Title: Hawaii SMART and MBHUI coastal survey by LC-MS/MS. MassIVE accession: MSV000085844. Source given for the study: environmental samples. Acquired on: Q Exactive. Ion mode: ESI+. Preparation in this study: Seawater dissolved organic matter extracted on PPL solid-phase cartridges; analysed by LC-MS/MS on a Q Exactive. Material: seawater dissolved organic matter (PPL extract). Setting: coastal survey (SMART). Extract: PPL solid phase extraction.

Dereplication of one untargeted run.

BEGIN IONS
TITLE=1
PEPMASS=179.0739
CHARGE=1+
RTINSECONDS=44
117.0549 100 C5H9O3+
99.0445 16 C5H7O2+
179.0735 10 C7H15O3S+ (precursor)
75.0447 6 C3H7O2+
89.0239 5 C3H5O3+
87.0446 3 C4H7O2+
END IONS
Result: [M+H]+ of C7H14O3S; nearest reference C[S+](C)CCC(O)CC(=O)[O-], or a close isomer. Belongs to Organic acids and derivatives / Hydroxy acids and derivatives.

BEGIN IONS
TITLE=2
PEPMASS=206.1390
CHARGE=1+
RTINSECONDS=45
206.1393 100 C9H20NO4+ (precursor)
88.0763 15 C4H10NO+
174.1126 15 C8H16NO3+
128.0710 14 C6H10NO2+
188.1286 11 C9H18NO3+
170.0812 10
111.0446 9 C6H7O2+
188.0925 9
85.0292 9 C4H5O2+
132.1023 9 C6H14NO2+
146.0809 9 C6H12NO3+
83.0498 8 C5H7O+
84.0450 7 C4H6NO+
126.0554 6 C6H8NO2+
116.0711 6 C5H10NO2+
100.0765 5 C5H10NO+
156.1017 5 C8H14NO2+
110.0605 5 C6H8NO+
99.0448 5 C5H7O2+
87.0447 4 C4H7O2+
142.0867 4 C7H12NO2+
98.0972 4 C6H12N+
98.0607 4 C5H8NO+
114.0918 3 C6H12NO+
112.0765 3 C6H10NO+
101.0603 3 C5H9O2+
86.0607 3 C4H8NO+
126.0919 3 C7H12NO+
END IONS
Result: The ion is C9H20NO4+.

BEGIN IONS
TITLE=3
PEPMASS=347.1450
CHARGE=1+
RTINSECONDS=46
347.1445 100 C14H23N2O8+ (precursor)
303.1187 26 C12H19N2O7+
186.0999 7
200.1156 6
227.1025 6 C10H15N2O4+
244.1416 4
288.1323 4 C12H20N2O6+•
209.0920 4 C10H13N2O3+
185.0921 2 C8H13N2O3+
314.1114 2
230.0886 2 C6H16NO8+
179.0813 2
197.0921 2 C9H13N2O3+
182.0814 2 C9H12NO3+
332.1209 2
244.1056 2
199.1083 2 C9H15N2O3+
270.1197 1 C9H20NO8+
136.0755 1
163.0868 1 C9H11N2O+
134.0598 1
164.0707 1
167.0813 1 C8H11N2O2+
152.0709 1
158.0816 1
187.0845 1
195.0769 1 C9H11N2O3+
137.0712 1 C7H9N2O+
END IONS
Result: Tentative: Porphyra-334 (C14H22N2O8, [M+H]+), COC1=C(NC(C(=O)O)C(C)O)CC(O)(CO)CC1=NCC(=O)O, or a close isomer. Class: Carboxylic acids and derivatives.

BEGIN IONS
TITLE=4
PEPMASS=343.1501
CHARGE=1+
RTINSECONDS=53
343.1500 100 C15H23N2O7+ (precursor)
297.1079 12 C13H17N2O6+
297.1442 12 C14H21N2O5+
328.1264 9 C14H20N2O7+•
255.0975 9 C11H15N2O5+
282.1209 8 C13H18N2O5+•
310.1159 8 C14H18N2O6+•
283.1289 7 C13H19N2O5+
253.1182 4 C12H17N2O4+
247.1076 3 C13H15N2O3+
193.0974 3 C10H13N2O2+
251.1026 3 C12H15N2O4+
311.1237 2 C14H19N2O6+
284.1365 2 C13H20N2O5+•
219.0767 2
237.0870 2 C11H13N2O4+
265.1180 1 C13H17N2O4+
275.1026 1 C14H15N2O4+
138.0551 1 C7H8NO2+
268.1046 1
209.0917 1 C10H13N2O3+
224.1151 1
196.0605 1 C9H10NO4+
225.1231 1 C11H17N2O3+
249.1231 1 C13H17N2O3+
191.0816 1 C10H11N2O2+
269.1130 1 C12H17N2O5+
175.0866 1 C10H11N2O+
END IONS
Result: Ion C15H23N2O7+, likely [M+H]+ of C15H22N2O7; structure open. Likely class: Carboxylic acids and derivatives.

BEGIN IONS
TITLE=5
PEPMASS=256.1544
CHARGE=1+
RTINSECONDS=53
256.1544 100 C13H22NO4+ (precursor)
132.0657 18 C5H10NO3+
107.0860 16 C8H11+
114.0553 5 C5H8NO2+
125.0963 5 C8H13O+
238.1430 1
91.0546 1
144.1018 1
79.0549 1
196.1330 1
97.0289 1
END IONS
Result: The ion is C13H22NO4+.

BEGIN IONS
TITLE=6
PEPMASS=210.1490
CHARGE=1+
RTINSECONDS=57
210.1489 100 C12H20NO2+ (precursor)
99.0445 14 C5H7O2+
81.0341 10 C5H5O+
197.0811 4
150.1276 4 C10H16N+
192.1382 3 C12H18NO+
192.1016 2
136.1119 2 C9H14N+
185.0810 1
192.0656 1
84.0814 1 C5H10N+
164.1064 1
117.0547 1
150.0915 1 C9H12NO+
174.1279 1 C12H16N+
110.0603 1 C6H8NO+
161.0625 1
193.1086 1
164.0705 1
136.0756 1 C8H10NO+
END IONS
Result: The ion is C12H20NO2+.

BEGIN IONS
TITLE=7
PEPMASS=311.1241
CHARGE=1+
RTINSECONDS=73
311.1245 100 C14H19N2O6+ (precursor)
293.1137 35 C14H17N2O5+
288.1210 28
265.1189 19 C13H17N2O4+
275.1021 14
293.1525 9
247.1083 8 C13H15N2O3+
293.0775 7
136.0762 6 C8H10NO+
99.0447 6 C5H7O2+
249.1238 5 C13H17N2O3+
86.0972 5 C5H12N+
221.0942 5
294.0959 5
231.1140 5 C13H15N2O2+
209.1180 5 C12H17O3+
233.0939 4
203.0699 4 C12H11O3+
247.0218 4
281.1126 4
204.1024 4 C12H14NO2+
202.0853 4
145.1013 3 C11H13+
258.1104 3
161.0959 3 C11H13O+
247.0610 3 C13H11O5+
220.0981 3 C12H14NO3+
85.0292 3 C4H5O2+
END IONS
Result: The ion is C14H19N2O6+.

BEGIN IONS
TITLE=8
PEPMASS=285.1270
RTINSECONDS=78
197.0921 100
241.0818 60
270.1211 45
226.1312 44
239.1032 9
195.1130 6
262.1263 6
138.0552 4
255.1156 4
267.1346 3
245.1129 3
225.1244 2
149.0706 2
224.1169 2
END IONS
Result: Unknown.

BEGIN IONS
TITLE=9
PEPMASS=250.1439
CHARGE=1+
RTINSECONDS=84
250.1444 100 C14H20NO3+ (precursor)
190.1226 19 C12H16NO+
232.0965 4
152.0710 3 C8H10NO2+
111.0446 3 C6H7O2+
232.1347 3 C14H18NO2+
126.0552 3 C6H8NO2+
227.1069 2
204.1028 2 C12H14NO2+
206.1175 2 C12H16NO2+
204.1382 1 C13H18NO+
190.0855 1
146.0970 1 C10H12N+
188.0926 1
132.0809 1 C9H10N+
84.0450 1 C4H6NO+
141.0549 1 C7H9O3+
91.0546 1 C7H7+
220.0990 1
218.1013 1
124.0757 1 C7H10NO+
187.0597 1
100.0761 1 C5H10NO+
138.0557 1 C7H8NO2+
153.0745 1
99.0447 1 C5H7O2+
158.0957 1
204.0855 1
END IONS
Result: The ion is C14H20NO3+.

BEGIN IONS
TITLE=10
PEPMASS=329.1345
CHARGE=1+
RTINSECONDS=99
329.1352 100 C14H21N2O7+ (precursor)
283.1295 14 C13H19N2O5+
98.9847 13
268.1050 7
283.0933 6 C12H15N2O6+
296.1011 5 C13H16N2O6+•
269.1137 5 C12H17N2O5+
314.1123 4 C13H18N2O7+•
197.0923 4 C9H13N2O3+
239.1032 4 C11H15N2O4+
225.1243 4 C11H17N2O3+
118.0868 3 C5H12NO2+
270.1224 3 C12H18N2O5+•
241.0829 3 C10H13N2O5+
252.1101 2 C12H16N2O4+•
312.1083 2 C14H18NO7+
311.1641 2
225.0898 2
162.0556 2 C9H8NO2+
163.0754 2 C10H11O2+
180.0891 2 C9H12N2O2+•
306.1337 2
226.1317 2 C11H18N2O3+•
168.0667 2 C8H10NO3+
233.0936 1 C12H13N2O3+
265.1165 1
267.2449 1
75.0669 1
END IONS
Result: Ion C14H21N2O7+, likely [M+H]+ of C14H20N2O7; structure open. Likely class: Carboxylic acids and derivatives.
Possible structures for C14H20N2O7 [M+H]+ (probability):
0.38 CC=C(NC1=C(OC)C(=NCC(=O)O)CC(O)(CO)C1)C(=O)O
0.10 COC1=C(NCC(=O)O)CC(=CO)C=C1NC(C(=O)O)C(C)O
0.52 none of these

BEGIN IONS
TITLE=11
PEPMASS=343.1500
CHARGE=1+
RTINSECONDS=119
343.1505 100 C15H23N2O7+ (precursor)
297.1454 14 C14H21N2O5+
297.1085 10 C13H17N2O6+
283.1289 9 C13H19N2O5+
328.1265 7 C14H20N2O7+•
255.0982 7 C11H15N2O5+
310.1159 7 C14H18N2O6+•
282.1213 7 C13H18N2O5+•
253.1189 3 C12H17N2O4+
251.1026 2 C12H15N2O4+
247.1082 2 C13H15N2O3+
209.0931 2 C10H13N2O3+
311.1238 2 C14H19N2O6+
163.0423 2
193.0978 2 C10H13N2O2+
325.0962 2
325.1424 2
208.0973 2 C11H14NO3+
269.1150 2
225.1236 2 C11H17N2O3+
307.0918 2
279.0890 2
326.0882 2
284.1373 2 C13H20N2O5+•
138.0544 2 C7H8NO2+
237.0865 2
268.1066 1 C12H16N2O5+•
111.0444 1 C6H7O2+
END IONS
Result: Ion C15H23N2O7+, likely [M+H]+ of C15H22N2O7; structure open. Likely class: Carboxylic acids and derivatives.

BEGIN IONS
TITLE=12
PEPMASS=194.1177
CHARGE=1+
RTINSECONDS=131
194.1178 100 C11H16NO2+ (precursor)
91.0548 13 C7H7+
121.0889 8 C8H11N+•
148.1120 5 C10H14N+
176.1069 5 C11H14NO+
176.0706 3
162.0912 2 C10H12NO+
120.0811 2 C8H10N+
176.0345 2
166.0863 1 C9H12NO2+
134.0962 1 C9H12N+
148.0751 1 C9H10NO+
102.0557 1 C4H8NO2+
177.0407 1
147.1172 1
176.1435 1
166.0502 1
107.0493 1 C7H7O+
134.0604 1 C8H8NO+
148.0394 1
106.0655 1 C7H8N+
110.0969 1
END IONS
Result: Ion C11H16NO2+, likely [M+H]+ of C11H15NO2; structure open.

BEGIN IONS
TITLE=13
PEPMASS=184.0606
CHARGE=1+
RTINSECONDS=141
170.0448 100 C7H8NO4+
142.0500 81 C6H8NO3+
184.0605 63 C8H10NO4+ (precursor)
135.0475 52
166.0499 11 C8H8NO3+
106.0291 10 C6H4NO+
175.0788 9
117.0372 6
128.0569 5
138.1277 5
124.0759 5
78.0345 5 C5H4N+
166.0858 4
113.0600 4
138.0911 4
124.0395 4
166.1227 4
142.0860 3
110.0604 3
88.0437 3
125.0597 2
96.0450 2
87.0448 2
99.0809 2
140.0346 2
124.1118 2
END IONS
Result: Ion C8H10NO4+, likely [M+H]+ of C8H9NO4; structure open. Likely class: Pyridines and derivatives.

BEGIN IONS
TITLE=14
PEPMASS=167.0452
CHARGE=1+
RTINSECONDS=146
140.0342 100 C6H6NO3+
167.0452 79 C7H7N2O3+ (precursor)
84.9603 14
112.0396 5 C5H6NO2+
104.0135 5
94.0293 3
102.9706 3
93.0704 3
107.0859 3
121.0650 3
END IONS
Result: Ion C7H7N2O3+, likely [M+H]+ of C7H6N2O3; structure open. Likely class: Pyridines and derivatives.
Possible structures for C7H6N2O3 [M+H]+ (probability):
0.12 6-carbamoylpyridine-2-carboxylic acid, NC(=O)c1cccc(C(=O)O)n1
0.08 2-carbamoylpyridine-4-carboxylic acid, NC(=O)c1cc(C(=O)O)ccn1
0.80 none of these

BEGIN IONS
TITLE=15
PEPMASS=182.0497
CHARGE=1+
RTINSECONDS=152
182.0497 100 C6H8N5S+ (precursor)
134.0464 10 C5H4N5+
165.0233 4 C6H5N4S+
164.0704 2
152.0569 2
136.0760 2
150.0187 2
140.0707 2
164.1072 1
135.0302 1
167.0259 1
124.0398 1
122.0603 1
96.0449 1
124.1125 1
107.0359 1 C4H3N4+
154.0862 1
154.0501 1
136.1122 1
140.0278 1 C5H6N3S+
137.0600 1
109.0514 1 C4H5N4+
108.0447 1
END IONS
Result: Ion C6H8N5S+, likely [M+H]+ of C6H7N5S; structure open.
Possible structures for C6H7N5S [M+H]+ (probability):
0.36 6-Methylthioguanine, CSc1nc(N)nc2[nH]cnc12
0.08 2-methylsulfanyl-7H-purin-6-amine, CSc1nc(N)c2[nH]cnc2n1
0.56 none of these

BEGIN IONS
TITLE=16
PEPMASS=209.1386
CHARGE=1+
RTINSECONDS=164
89.0603 100 C4H9O2+
133.0861 27 C6H13O3+
103.0759 11 C5H11O2+
151.0967 10 C6H15O4+
163.0753 5
121.0652 4 C8H9O+
107.0708 4 C4H11O3+
87.0447 4
191.1190 4
149.0963 3
91.0548 3
149.0602 3
107.0858 3
135.0804 3
93.0705 2
163.1117 2
131.0856 2
96.0812 2
145.1015 2
79.0549 2
END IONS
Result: Ion C9H21O5+, likely [M+H]+ of C9H20O5; structure open. Likely class: Organooxygen compounds.

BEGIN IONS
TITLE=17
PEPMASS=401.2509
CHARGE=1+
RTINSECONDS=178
401.2506 100 C17H33N6O5+ (precursor)
86.0971 61 C5H12N+
175.1192 38 C6H15N4O2+
271.1764 17 C12H23N4O3+
156.1132 15 C7H14N3O+
158.0925 13 C6H12N3O2+
116.0711 10 C5H10NO2+
152.1435 10 C10H18N+
303.1359 7
366.1234 6
115.0869 5 C5H11N2O+
112.0870 5 C5H10N3+
320.1171 4
348.1152 4
130.0975 3 C5H12N3O+
95.0495 3 C6H7O+
384.1319 3
173.0932 3 C7H13N2O3+
227.1393 3 C11H19N2O3+
203.0701 3 C12H11O3+
187.1085 3 C8H15N2O3+
99.0446 3 C5H7O2+
288.2045 3 C12H26N5O3+
217.1195 3
177.0906 3 C11H13O2+
201.0901 3
85.0292 3 C4H5O2+
137.0601 2
END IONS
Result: Ion C17H33N6O5+, likely [M+H]+ of C17H32N6O5; structure open.

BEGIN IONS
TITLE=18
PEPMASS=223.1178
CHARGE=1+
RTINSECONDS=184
117.0550 100 C5H9O3+
103.0758 73 C5H11O2+
103.0395 27 C4H7O3+
87.0447 12 C4H7O2+
89.0603 8 C4H9O2+
205.1012 5
205.1346 5
177.0904 4
135.0808 4
95.0500 4
163.0974 4
163.0753 4
177.0545 4
91.0549 3
165.0911 3
93.0707 3
107.0858 3
149.0967 3
105.0704 3
149.0602 3
155.0704 3
86.0969 3
131.0861 2
121.1017 2
149.0240 2
159.0812 2
150.1241 2
81.0703 2
END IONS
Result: Ion C9H19O6+, likely [M+H]+ of C9H18O6; structure open.

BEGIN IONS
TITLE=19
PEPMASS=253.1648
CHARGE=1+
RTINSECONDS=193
89.0603 100 C4H9O2+
133.0861 30 C6H13O3+
195.1233 5 C8H19O5+
103.0758 5 C5H11O2+
87.0447 5 C4H7O2+
177.1129 5 C8H17O4+
151.0967 5 C6H15O4+
147.1017 3 C7H15O3+
189.0903 3
235.0576 3
119.0860 2
147.0808 2
107.0859 2
175.0756 2
93.0705 2
105.0702 2
107.0706 2 C4H11O3+
161.0959 2
137.0595 2
235.1108 2
END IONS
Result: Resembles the [M+H]+ spectrum of Tetraethyleneglycol monobutyl ether (CCCCOCCOCCOCCOCCO, m/z 251.1853); the precursor differs by +O -CH2. (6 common, 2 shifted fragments) Likely C11H24O6, observed as [M+H]+. Treat the relationship as a lead only.

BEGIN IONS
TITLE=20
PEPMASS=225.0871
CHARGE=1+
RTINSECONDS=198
225.0877 100 C10H13N2O4+ (precursor)
207.0770 28 C10H11N2O3+
161.0711 21 C9H9N2O+
179.0822 17 C9H11N2O2+
87.0447 7 C4H7O2+
180.0891 6 C9H12N2O2+•
133.0762 4 C8H9N2+
164.0705 4 C9H10NO2+
208.0603 3 C10H10NO4+
181.0754 3
161.0954 3
189.0670 2 C10H9N2O2+
147.0557 2 C8H7N2O+
151.0756 2 C9H11O2+
105.0703 2 C8H9+
207.1154 2
109.0653 2 C7H9O+
179.1070 2
119.0857 2 C9H11+
165.0907 2
123.0808 2 C8H11O+
91.0549 2 C7H7+
135.0805 2 C9H11O+
133.0652 2 C9H9O+
137.0601 2 C8H9O2+
147.0804 2
133.1012 1
107.0859 1 C8H11+
END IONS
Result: The ion is C10H13N2O4+.
